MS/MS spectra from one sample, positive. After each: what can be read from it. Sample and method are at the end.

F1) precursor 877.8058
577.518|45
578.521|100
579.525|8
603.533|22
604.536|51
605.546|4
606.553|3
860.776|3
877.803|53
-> No annotation.

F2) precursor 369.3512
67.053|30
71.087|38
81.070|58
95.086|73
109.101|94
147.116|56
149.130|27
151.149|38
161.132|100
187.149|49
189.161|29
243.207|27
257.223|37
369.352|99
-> The ion is C27H45+.
Ranked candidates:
  Cholesterol, CC(C)CCCC(C)C1CCC2C3CC=C4CC(O)CCC4(C)C3CCC12C as [M+H-H2O]+, p=11%
  CC(C)CCCC(C)C1CCC2C3CCC45CC(CCC4(C)C3CCC12C)O5 as [M+H-H2O]+, p=6%
  CC(C)CCCC(C)C1CCC2C3CC(O)C45CC4CCC5(C)C3CCC12C as [M+H-H2O]+, p=5%
  9,10-seco-5,7,10(19)-cholestatriene, C=C1CCCCC1=CC=C1CCCC2(C)C1CCC2C(C)CCCC(C)C as [M+H]+, p=4%
  not listed, p=74%
Assigned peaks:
  369.352 = precursor
  161.132 = C12H17+
  147.116 = C11H15+
  109.101 = C8H13+
  95.086 = C7H11+
  81.070 = C6H9+

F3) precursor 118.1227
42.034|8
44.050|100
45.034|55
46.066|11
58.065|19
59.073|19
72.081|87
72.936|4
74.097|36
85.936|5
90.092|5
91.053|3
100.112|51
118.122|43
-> N,N-Diethylethanolamine, C6H15NO, [M+H]+, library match (level 2). SMILES C(CO)N(CC)CC. Belongs to Organic nitrogen compounds / Organonitrogen compounds.
Assigned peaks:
  118.122 = precursor
  100.112 = C6H14N+ loss of H2O
  74.097 = C4H12N+ loss of C2H4O
  72.081 = C4H10N+ loss of C2H6O
  58.065 = C3H8N+ loss of C3H8O
  46.066 = C2H8N+ loss of C4H8O
  45.034 = C2H5O+ loss of C4H11N
  44.050 = C2H6N+ loss of C4H10O

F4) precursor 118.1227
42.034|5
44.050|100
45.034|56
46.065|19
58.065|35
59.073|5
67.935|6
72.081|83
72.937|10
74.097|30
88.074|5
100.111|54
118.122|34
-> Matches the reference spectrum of N,N-Diethylethanolamine. Formula C6H15NO, ion [M+H]+, structure CCN(CC)CCO. Compound class: Organonitrogen compounds.
Assigned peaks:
  118.122 = precursor
  100.111 = C6H14N+ loss of H2O
  74.097 = C4H12N+ loss of C2H4O
  72.081 = C4H10N+ loss of C2H6O
  58.065 = C3H8N+ loss of C3H8O
  46.065 = C2H8N+ loss of C4H8O
  45.034 = C2H5O+ loss of C4H11N
  44.050 = C2H6N+ loss of C4H10O

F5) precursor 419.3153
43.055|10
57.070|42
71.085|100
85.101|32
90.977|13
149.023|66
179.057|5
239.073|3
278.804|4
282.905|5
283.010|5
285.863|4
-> Level 2: Bis(3,5,5-trimethylhexyl) phthalate | C26H42O4 | [M+H]+ | CC(CCOC(=O)c1ccccc1C(=O)OCCC(C)CC(C)(C)C)CC(C)(C)C Ambiguous: Maxacalcitol (C=C1C(=CC=C2CCCC3(C)C2CCC3C(C)OCCC(C)(C)O)CC(O)CC1O) fits too.
Assigned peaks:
  149.023 = C8H5O3+
  85.101 = C6H13+
  71.085 = C5H11+
  57.070 = C4H9+

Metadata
Sample origin: Homo sapiens
Acquired on: 6545 Q-TOF LC/MS
Dataset: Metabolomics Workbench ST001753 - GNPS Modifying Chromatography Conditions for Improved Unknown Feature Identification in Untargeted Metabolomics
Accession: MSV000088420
